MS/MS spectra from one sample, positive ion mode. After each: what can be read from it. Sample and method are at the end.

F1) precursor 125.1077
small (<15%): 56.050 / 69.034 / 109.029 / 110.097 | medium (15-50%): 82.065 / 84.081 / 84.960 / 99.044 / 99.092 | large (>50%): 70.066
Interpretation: Composition C7H13N2+; not identified further. (p = 0.92). tR 36 s.
Peak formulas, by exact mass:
  56.050 C3H6N+ (C4H7N lost)
  70.066 C4H8N+ (C3H5N lost)
  82.065 C5H8N+ (C2H5N lost)
  84.081 C5H10N+ (C2H3N lost)
  99.092 C5H11N2+ (C2H2 lost)

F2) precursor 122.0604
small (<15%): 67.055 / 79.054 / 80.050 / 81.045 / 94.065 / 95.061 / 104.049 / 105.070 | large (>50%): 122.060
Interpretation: Composition C7H8NO+; not identified further. (p = 1.00). tR 39 s.
Peak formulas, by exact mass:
  67.055 C5H7+ (C2HNO lost)
  79.054 C6H7+ (HNCO lost)
  80.050 C5H6N+ (C2H2O lost)
  94.065 C6H8N+ (CO lost)
  104.049 C7H6N+ (H2O lost)
  122.060 C7H8NO+ (precursor)

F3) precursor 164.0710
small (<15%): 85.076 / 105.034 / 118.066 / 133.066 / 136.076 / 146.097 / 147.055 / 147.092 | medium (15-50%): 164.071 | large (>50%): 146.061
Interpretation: Composition C9H10NO2+; not identified further. (p = 1.00). tR 41 s.
Peak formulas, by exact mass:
  105.034 C7H5O+ (C2H5NO lost)
  118.066 C8H8N+ (CH2O2 lost)
  136.076 C8H10NO+ (CO lost)
  146.061 C9H8NO+ (H2O lost)
  164.071 C9H10NO2+ (precursor)

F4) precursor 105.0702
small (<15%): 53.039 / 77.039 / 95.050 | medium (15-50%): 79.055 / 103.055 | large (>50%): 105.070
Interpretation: Composition C8H9+; not identified further. (p = 1.00). tR 42 s.
Peak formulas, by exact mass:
  53.039 C4H5+ (C4H4 lost)
  77.039 C6H5+ (C2H4 lost)
  79.055 C6H7+ (C2H2 lost)
  105.070 C8H9+ (precursor)

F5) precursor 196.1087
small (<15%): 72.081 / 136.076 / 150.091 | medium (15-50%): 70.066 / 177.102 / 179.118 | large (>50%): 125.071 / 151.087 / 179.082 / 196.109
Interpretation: Tentative composition C9H14N3O2+. (p = 0.89). tR 45 s.
Peak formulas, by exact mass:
  70.066 C4H8N+
  72.081 C4H10N+
  125.071 C6H9N2O+ (C3H5NO lost)
  136.076 C8H10NO+ (CH4N2O lost)
  151.087 C8H11N2O+ (CH3NO lost)
  179.082 C9H11N2O2+ (NH3 lost)
  196.109 C9H14N3O2+ (precursor)

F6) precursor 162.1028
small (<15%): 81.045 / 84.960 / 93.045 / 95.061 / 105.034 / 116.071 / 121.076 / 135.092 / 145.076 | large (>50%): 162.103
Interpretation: Composition C9H12N3+; not identified further. (p = 0.97). tR 49 s.
Peak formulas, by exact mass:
  81.045 C4H5N2+ (C5H7N lost)
  93.045 C5H5N2+ (C4H7N lost)
  95.061 C5H7N2+ (C4H5N lost)
  121.076 C7H9N2+ (C2H3N lost)
  135.092 C8H11N2+ (HCN lost)
  145.076 C9H9N2+ (NH3 lost)
  162.103 C9H12N3+ (precursor)

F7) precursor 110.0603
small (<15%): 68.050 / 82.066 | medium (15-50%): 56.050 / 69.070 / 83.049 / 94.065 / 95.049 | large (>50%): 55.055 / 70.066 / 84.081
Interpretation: Composition C6H8NO+; not identified further. (p = 1.00). tR 49 s.
Peak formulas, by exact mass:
  55.055 C4H7+ (C2HNO lost)
  56.050 C3H6N+ (C3H2O lost)
  68.050 C4H6N+ (C2H2O lost)
  82.066 C5H8N+ (CO lost)
  83.049 C5H7O+ (HCN lost)

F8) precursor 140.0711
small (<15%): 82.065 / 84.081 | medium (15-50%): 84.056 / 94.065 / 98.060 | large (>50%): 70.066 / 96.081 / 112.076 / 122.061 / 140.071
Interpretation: Composition C7H10NO2+; not identified further. (p = 0.99). tR 50 s.
Peak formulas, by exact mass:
  70.066 C4H8N+ (C3H2O2 lost)
  82.065 C5H8N+ (C2H2O2 lost)
  84.081 C5H10N+ (C2O2 lost)
  94.065 C6H8N+ (CH2O2 lost)
  96.081 C6H10N+ (CO2 lost)
  98.060 C5H8NO+ (C2H2O lost)
  112.076 C6H10NO+ (CO lost)
  122.061 C7H8NO+ (H2O lost)
  140.071 C7H10NO2+ (precursor)

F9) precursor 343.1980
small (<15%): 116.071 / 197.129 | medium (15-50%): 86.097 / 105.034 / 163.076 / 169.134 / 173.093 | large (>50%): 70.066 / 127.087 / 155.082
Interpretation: Ion C15H27N4O5+, likely [M+H]+ of C15H26N4O5; structure open. Class: Polypeptides. (p = 0.94). tR 50 s.
Peak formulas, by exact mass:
  70.066 C4H8N+
  86.097 C5H12N+
  105.034 C7H5O+
  116.071 C5H10NO2+
  127.087 C6H11N2O+
  155.082 C7H11N2O2+
  163.076 C10H11O2+
  169.134 C9H17N2O+
  173.093 C7H13N2O3+
  197.129 C10H17N2O2+

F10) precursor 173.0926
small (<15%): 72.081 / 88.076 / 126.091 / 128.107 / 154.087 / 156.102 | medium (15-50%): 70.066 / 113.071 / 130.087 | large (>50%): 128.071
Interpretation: Ion C7H13N2O3+, likely [M+H]+ of C7H12N2O3; structure open. Class: Carboxylic acids and derivatives. (p = 0.97). tR 50 s.
Peak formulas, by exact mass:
  70.066 C4H8N+
  72.081 C4H10N+
  88.076 C4H10NO+ (C3H3NO2 lost)
  113.071 C5H9N2O+ (C2H4O2 lost)
  128.071 C6H10NO2+ (CH3NO lost)
  130.087 C6H12NO2+ (HNCO lost)
Chance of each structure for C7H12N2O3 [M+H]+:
  methyl (2S)-1-carbamoylpyrrolidine-2-carboxylate, COC(=O)C1CCCN1C(N)=O, p=37%
  none of these, p=63%

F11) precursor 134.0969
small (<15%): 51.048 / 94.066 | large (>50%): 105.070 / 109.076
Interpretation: Composition C9H12N+; not identified further. (p = 0.96). tR 51 s.
Peak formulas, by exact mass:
  94.066 C6H8N+ (C3H4 lost)
  105.070 C8H9+ (CH3N lost)

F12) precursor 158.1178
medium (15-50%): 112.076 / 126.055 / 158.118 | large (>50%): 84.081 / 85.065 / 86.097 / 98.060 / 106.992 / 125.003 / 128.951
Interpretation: Composition C8H16NO2+; not identified further. (p = 0.98). tR 55 s.
Peak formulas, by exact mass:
  85.065 C5H9O+ (C3H7NO lost)
  158.118 C8H16NO2+ (precursor)

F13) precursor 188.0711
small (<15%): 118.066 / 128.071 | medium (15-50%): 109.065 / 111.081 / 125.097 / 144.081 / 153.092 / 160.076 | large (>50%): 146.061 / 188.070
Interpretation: Composition C11H10NO2+; not identified further. (p = 0.97). tR 57 s.
Peak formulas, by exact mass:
  118.066 C8H8N+ (C3H2O2 lost)
  144.081 C10H10N+ (CO2 lost)
  146.061 C9H8NO+ (C2H2O lost)
  160.076 C10H10NO+ (CO lost)
  188.070 C11H10NO2+ (precursor)

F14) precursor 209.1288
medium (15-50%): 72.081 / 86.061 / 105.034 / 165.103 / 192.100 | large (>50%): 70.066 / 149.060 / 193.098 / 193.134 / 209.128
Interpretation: Tentative composition C11H17N2O2+. (p = 0.84). tR 58 s.
Peak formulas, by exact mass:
  70.066 C4H8N+
  72.081 C4H10N+
  86.061 C4H8NO+
  105.034 C7H5O+
  149.060 C9H9O2+ (C2H8N2 lost)
  165.103 C9H13N2O+ (C2H4O lost)
  193.098 C10H13N2O2+ (CH4 lost)
  209.128 C11H17N2O2+ (precursor)

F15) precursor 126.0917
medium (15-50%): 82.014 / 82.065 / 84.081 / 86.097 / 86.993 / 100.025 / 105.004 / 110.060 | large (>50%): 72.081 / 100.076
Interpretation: Composition C7H12NO+; not identified further. (p = 0.99). tR 59 s.
Peak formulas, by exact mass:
  72.081 C4H10N+ (C3H2O lost)
  82.065 C5H8N+ (C2H4O lost)
  84.081 C5H10N+ (C2H2O lost)
  100.076 C5H10NO+ (C2H2 lost)
  110.060 C6H8NO+ (CH4 lost)

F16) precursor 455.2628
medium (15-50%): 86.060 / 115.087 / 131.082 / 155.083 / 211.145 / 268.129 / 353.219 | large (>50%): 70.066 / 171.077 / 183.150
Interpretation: Ion C20H35N6O6+, likely [M+H]+ of C20H34N6O6; structure open. Class: Polypeptides. (p = 0.99). tR 59 s.
Peak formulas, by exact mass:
  70.066 C4H8N+
  86.060 C4H8NO+
  115.087 C5H11N2O+
  131.082 C5H11N2O2+
  155.083 C7H11N2O2+
  171.077 C7H11N2O3+
  183.150 C10H19N2O+
  211.145 C11H19N2O2+
  268.129 C12H18N3O4+
  353.219 C17H29N4O4+

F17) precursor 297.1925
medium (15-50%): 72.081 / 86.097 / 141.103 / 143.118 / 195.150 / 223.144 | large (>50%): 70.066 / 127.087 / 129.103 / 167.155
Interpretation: Ion C14H25N4O3+, likely [M+H]+ of C14H24N4O3; structure open. Class: Carboxylic acids and derivatives. (p = 0.97). tR 60 s.
Peak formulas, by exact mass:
  70.066 C4H8N+
  72.081 C4H10N+
  86.097 C5H12N+
  127.087 C6H11N2O+
  129.103 C6H13N2O+
  141.103 C7H13N2O+
  143.118 C7H15N2O+
  167.155 C10H19N2+
  195.150 C11H19N2O+
  223.144 C12H19N2O2+ (C2H6N2O lost)

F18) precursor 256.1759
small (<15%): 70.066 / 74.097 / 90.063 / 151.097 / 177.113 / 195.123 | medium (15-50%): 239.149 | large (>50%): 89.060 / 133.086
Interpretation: Best structure, with high confidence: pentaethylene glycol, OCCOCCOCCOCCOCCO (C10H22O6, [M+NH4]+). Class: Organooxygen compounds. (p = 0.90). tR 60 s.
Peak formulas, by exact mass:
  89.060 C4H9O2+ from *CCOCCO
  133.086 C6H13O3+ from *CCOCCOCCO
  151.097 C6H15O4+ from *OCCOCCOCCO
  177.113 C8H17O4+ from *CCOCCOCCOCCO
  239.149 C10H23O6+ (NH3 lost)
Chance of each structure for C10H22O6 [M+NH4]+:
  pentaethylene glycol, OCCOCCOCCOCCOCCO, p=90%
  none of these, p=10%

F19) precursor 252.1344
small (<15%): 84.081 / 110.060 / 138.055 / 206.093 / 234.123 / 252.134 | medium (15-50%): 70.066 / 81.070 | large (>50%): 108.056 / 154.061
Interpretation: Ion C12H18N3O3+, likely [M+H]+ of C12H17N3O3; structure open. (p = 0.86). tR 61 s.
Peak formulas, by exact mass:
  70.066 C4H8N+
  81.070 C6H9+
  84.081 C5H10N+
  108.056 C5H6N3+
  138.055 C7H8NO2+
  154.061 C6H8N3O2+ (C6H10O lost)
  206.093 C10H12N3O2+ (C2H6O lost)
  234.123 C12H16N3O2+ (H2O lost)
  252.134 C12H18N3O3+ (precursor)

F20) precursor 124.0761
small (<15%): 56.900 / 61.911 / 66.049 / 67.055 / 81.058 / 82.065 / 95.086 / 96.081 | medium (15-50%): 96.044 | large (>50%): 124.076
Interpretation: Composition C7H10NO+; not identified further. (p = 0.91). tR 62 s.
Peak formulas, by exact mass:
  67.055 C5H7+ (C2H3NO lost)
  82.065 C5H8N+ (C2H2O lost)
  96.044 C5H6NO+ (C2H4 lost)
  96.081 C6H10N+ (CO lost)
  124.076 C7H10NO+ (precursor)
Chance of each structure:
  1-Ethyl-1H-pyrrole-2-carbaldehyde, CCn1cccc1C=O as [M+H]+, p=19%
  1-methyl-3,4-dihydro-2H-pyridine-5-carboxylic acid, CN1C=C(C(=O)O)CCC1 as [M+H-H2O]+, p=4%
  none of these, p=77%

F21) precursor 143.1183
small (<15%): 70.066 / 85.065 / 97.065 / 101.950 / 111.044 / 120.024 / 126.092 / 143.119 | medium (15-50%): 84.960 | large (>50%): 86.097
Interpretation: Composition C7H15N2O+; not identified further. May be an in-source fragment. (p = 0.96). tR 65 s.
Peak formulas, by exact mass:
  70.066 C4H8N+ (C3H7NO lost)
  85.065 C5H9O+ (C2H6N2 lost)
  86.097 C5H12N+ (C2H3NO lost)
  97.065 C6H9O+ (CH6N2 lost)
  143.119 C7H15N2O+ (precursor)

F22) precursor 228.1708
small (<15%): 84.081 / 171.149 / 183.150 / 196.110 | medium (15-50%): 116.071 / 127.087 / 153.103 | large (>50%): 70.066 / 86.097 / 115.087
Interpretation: Composition C11H22N3O2+; not identified further. (p = 0.97). tR 66 s.
Peak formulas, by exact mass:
  70.066 C4H8N+
  84.081 C5H10N+
  86.097 C5H12N+
  115.087 C5H11N2O+
  116.071 C5H10NO2+
  127.087 C6H11N2O+
  153.103 C8H13N2O+ (C3H9NO lost)
  171.149 C9H19N2O+ (C2H3NO lost)
  183.150 C10H19N2O+ (CH3NO lost)

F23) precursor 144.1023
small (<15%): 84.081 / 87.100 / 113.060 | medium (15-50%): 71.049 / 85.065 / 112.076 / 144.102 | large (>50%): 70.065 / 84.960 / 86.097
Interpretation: Composition C7H14NO2+; not identified further. (p = 0.95). tR 66 s.
Peak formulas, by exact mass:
  70.065 C4H8N+ (C3H6O2 lost)
  71.049 C4H7O+ (C3H7NO lost)
  84.081 C5H10N+ (C2H4O2 lost)
  85.065 C5H9O+ (C2H5NO lost)
  86.097 C5H12N+ (C2H2O2 lost)
  112.076 C6H10NO+ (CH4O lost)
  144.102 C7H14NO2+ (precursor)

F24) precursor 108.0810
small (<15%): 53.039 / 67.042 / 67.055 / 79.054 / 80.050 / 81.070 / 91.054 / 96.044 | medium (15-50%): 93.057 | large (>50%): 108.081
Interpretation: Composition C7H10N+; not identified further. (p = 1.00). tR 69 s.
Peak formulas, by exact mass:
  53.039 C4H5+ (C3H5N lost)
  67.055 C5H7+ (C2H3N lost)
  79.054 C6H7+ (CH3N lost)
  80.050 C5H6N+ (C2H4 lost)
  81.070 C6H9+ (HCN lost)
  91.054 C7H7+ (NH3 lost)
  93.057 C6H7N+•
  108.081 C7H10N+ (precursor)

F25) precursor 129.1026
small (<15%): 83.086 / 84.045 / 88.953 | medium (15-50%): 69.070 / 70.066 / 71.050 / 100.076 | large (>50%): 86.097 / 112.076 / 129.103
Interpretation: Composition C6H13N2O+; not identified further. (p = 1.00). tR 69 s.
Peak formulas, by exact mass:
  69.070 C5H9+ (CH4N2O lost)
  70.066 C4H8N+ (C2H5NO lost)
  71.050 C4H7O+ (C2H6N2 lost)
  84.045 C4H6NO+ (C2H7N lost)
  86.097 C5H12N+ (HNCO lost)
  100.076 C5H10NO+ (CH3N lost)
  112.076 C6H10NO+ (NH3 lost)
  129.103 C6H13N2O+ (precursor)

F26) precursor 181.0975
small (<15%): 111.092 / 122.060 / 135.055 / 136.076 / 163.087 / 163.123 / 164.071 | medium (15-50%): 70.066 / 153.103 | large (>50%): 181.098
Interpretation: Composition C9H13N2O2+; not identified further. (p = 0.99). tR 70 s.
Peak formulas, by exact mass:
  70.066 C4H8N+
  111.092 C6H11N2+ (C3H2O2 lost)
  122.060 C7H8NO+ (C2H5NO lost)
  135.055 C7H7N2O+ (C2H6O lost)
  136.076 C8H10NO+ (CH3NO lost)
  153.103 C8H13N2O+ (CO lost)
  163.087 C9H11N2O+ (H2O lost)
  164.071 C9H10NO2+ (NH3 lost)
  181.098 C9H13N2O2+ (precursor)

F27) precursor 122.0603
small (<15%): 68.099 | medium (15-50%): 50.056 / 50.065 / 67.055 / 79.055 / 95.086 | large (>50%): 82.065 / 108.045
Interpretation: Composition C7H8NO+; not identified further. (p = 0.98). tR 78 s.
Peak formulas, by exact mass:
  67.055 C5H7+ (C2HNO lost)
  79.055 C6H7+ (HNCO lost)
  108.045 C6H6NO+ (CH2 lost)

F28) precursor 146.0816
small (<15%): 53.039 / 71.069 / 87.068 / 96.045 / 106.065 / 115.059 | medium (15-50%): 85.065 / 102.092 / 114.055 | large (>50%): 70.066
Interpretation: No confident match or formula. tR 78 s.

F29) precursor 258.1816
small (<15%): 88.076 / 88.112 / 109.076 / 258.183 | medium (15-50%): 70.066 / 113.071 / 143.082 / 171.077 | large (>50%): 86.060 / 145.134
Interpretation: Ion C12H24N3O3+, likely [M+H]+ of C12H23N3O3; structure open. Class: Carboxylic acids and derivatives. (p = 0.91). tR 78 s.
Peak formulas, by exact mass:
  70.066 C4H8N+
  86.060 C4H8NO+
  88.076 C4H10NO+
  88.112 C5H14N+
  109.076 C6H9N2+
  113.071 C5H9N2O+
  143.082 C6H11N2O2+
  145.134 C7H17N2O+
  171.077 C7H11N2O3+ (C5H13N lost)
  258.183 C12H24N3O3+ (precursor)
Chance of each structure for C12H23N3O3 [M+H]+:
  CC(C)CCNC(=O)CNC(=O)C1CC(O)CN1 (in silico), p=14%
  CCC(C)CNC(=O)CNC(=O)C1CC(O)CN1 (in silico), p=4%
  none of these, p=82%

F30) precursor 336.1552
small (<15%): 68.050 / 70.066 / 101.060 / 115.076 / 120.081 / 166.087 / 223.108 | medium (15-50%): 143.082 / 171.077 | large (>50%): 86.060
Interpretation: Ion C16H22N3O5+, likely [M+H]+ of C16H21N3O5; structure open. Class: Carboxylic acids and derivatives. (p = 0.99). tR 85 s.
Peak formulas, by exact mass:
  68.050 C4H6N+
  70.066 C4H8N+
  86.060 C4H8NO+
  101.060 C5H9O2+
  115.076 C6H11O2+
  120.081 C8H10N+
  143.082 C6H11N2O2+
  166.087 C9H12NO2+
  171.077 C7H11N2O3+
  223.108 C11H15N2O3+
Chance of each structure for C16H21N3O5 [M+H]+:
  O=C(CNC(=O)C1CC(O)CN1)NC(Cc1ccccc1)C(=O)O (in silico), p=22%
  none of these, p=78%

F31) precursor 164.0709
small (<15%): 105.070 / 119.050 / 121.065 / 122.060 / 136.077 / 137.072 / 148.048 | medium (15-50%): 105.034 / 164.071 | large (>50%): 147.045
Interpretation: Composition C9H10NO2+; not identified further. (p = 1.00). tR 87 s.
Peak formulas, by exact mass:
  105.034 C7H5O+ (C2H5NO lost)
  105.070 C8H9+ (CHNO2 lost)
  119.050 C8H7O+ (CH3NO lost)
  121.065 C8H9O+ (HNCO lost)
  122.060 C7H8NO+ (C2H2O lost)
  147.045 C9H7O2+ (NH3 lost)
  164.071 C9H10NO2+ (precursor)

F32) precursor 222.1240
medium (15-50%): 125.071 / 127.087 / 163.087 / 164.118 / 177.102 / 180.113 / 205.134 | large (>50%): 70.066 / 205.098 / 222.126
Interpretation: Not annotated. tR 91 s.

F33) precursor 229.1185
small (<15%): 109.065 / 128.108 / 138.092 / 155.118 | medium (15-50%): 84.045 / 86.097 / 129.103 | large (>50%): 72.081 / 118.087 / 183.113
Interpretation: Composition C10H17N2O4+; not identified further. Class: Carboxylic acids and derivatives. (p = 1.00). tR 92 s.
Peak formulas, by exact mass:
  72.081 C4H10N+
  84.045 C4H6NO+
  86.097 C5H12N+
  109.065 C7H9O+
  118.087 C5H12NO2+
  128.108 C7H14NO+
  129.103 C6H13N2O+
  138.092 C8H12NO+ (C2H5NO3 lost)
  155.118 C8H15N2O+ (C2H2O3 lost)
  183.113 C9H15N2O2+ (CH2O2 lost)
Chance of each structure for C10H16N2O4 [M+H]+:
  Pyroglutamylvaline, CC(C)C(NC(=O)C1CCC(=O)N1)C(=O)O, p=29%
  3-(3,6-dioxo-5-propan-2-ylpiperazin-2-yl)propanoic acid, CC(C)C1NC(=O)C(CCC(=O)O)NC1=O, p=7%
  none of these, p=64%

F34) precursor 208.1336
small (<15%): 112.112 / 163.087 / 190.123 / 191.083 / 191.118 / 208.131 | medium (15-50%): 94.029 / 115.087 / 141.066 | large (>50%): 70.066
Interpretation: Composition C12H18NO2+; not identified further. (p = 0.99). tR 92 s.
Peak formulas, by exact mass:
  70.066 C4H8N+
  94.029 C5H4NO+
  112.112 C7H14N+ (C5H4O2 lost)
  190.123 C12H16NO+ (H2O lost)
  208.131 C12H18NO2+ (precursor)

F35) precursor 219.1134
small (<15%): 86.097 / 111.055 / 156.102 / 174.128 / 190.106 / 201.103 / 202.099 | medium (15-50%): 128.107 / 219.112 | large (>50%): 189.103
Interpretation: Ion C12H15N2O2+, likely [M+H]+ of C12H14N2O2; structure open. (p = 0.78). tR 93 s.
Peak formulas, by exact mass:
  111.055 C5H7N2O+
  189.103 C11H13N2O+ (CH2O lost)
  201.103 C12H13N2O+ (H2O lost)
  219.112 C12H15N2O2+ (precursor)

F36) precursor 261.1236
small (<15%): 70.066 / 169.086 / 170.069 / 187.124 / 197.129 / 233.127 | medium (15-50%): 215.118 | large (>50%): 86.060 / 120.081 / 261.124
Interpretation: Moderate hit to cyclo(-L-Phe-D-6-Hyp), O=C1C(Cc2ccccc2)NC(=O)C2(O)CCCN12; C14H16N2O3 as [M+H]+. The formula is firmer than the structure. Compound class: Organic acids and derivatives > Carboxylic acids and derivatives. tR 94 s.
Peak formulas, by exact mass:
  70.066 C4H8N+
  86.060 C4H8NO+
  120.081 C8H10N+
  187.124 C12H15N2+ (C2H2O3 lost)
  215.118 C13H15N2O+ (CH2O2 lost)
  261.124 C14H17N2O3+ (precursor)

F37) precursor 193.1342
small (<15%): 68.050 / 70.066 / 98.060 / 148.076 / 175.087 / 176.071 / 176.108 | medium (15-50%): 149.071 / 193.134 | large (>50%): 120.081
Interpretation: Ion C11H17N2O+, likely [M+H]+ of C11H16N2O; structure open. (p = 0.78). tR 95 s.
Peak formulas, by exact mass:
  68.050 C4H6N+
  70.066 C4H8N+
  98.060 C5H8NO+ (C6H9N lost)
  120.081 C8H10N+ (C3H7NO lost)
  148.076 C9H10NO+ (C2H7N lost)
  149.071 C8H9N2O+ (C3H8 lost)
  176.108 C11H14NO+ (NH3 lost)
  193.134 C11H17N2O+ (precursor)

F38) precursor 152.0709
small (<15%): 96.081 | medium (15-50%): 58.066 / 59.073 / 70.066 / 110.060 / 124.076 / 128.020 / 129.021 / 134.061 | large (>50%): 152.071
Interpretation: Composition C8H10NO2+; not identified further. (p = 0.99). tR 97 s.
Peak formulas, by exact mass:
  70.066 C4H8N+ (C4H2O2 lost)
  96.081 C6H10N+ (C2O2 lost)
  110.060 C6H8NO+ (C2H2O lost)
  124.076 C7H10NO+ (CO lost)
  134.061 C8H8NO+ (H2O lost)
  152.071 C8H10NO2+ (precursor)

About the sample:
Source: Homo sapiens
Instrument: Q Exactive
Study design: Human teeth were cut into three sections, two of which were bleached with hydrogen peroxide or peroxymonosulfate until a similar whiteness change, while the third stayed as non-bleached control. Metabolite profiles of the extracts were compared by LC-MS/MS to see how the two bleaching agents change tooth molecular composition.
Treatment: peroxymonosulfate bleaching
Method: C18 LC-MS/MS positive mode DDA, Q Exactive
Material: tooth crown (enamel and dentin)
Title: phase 3 300 human teeth samples
Repository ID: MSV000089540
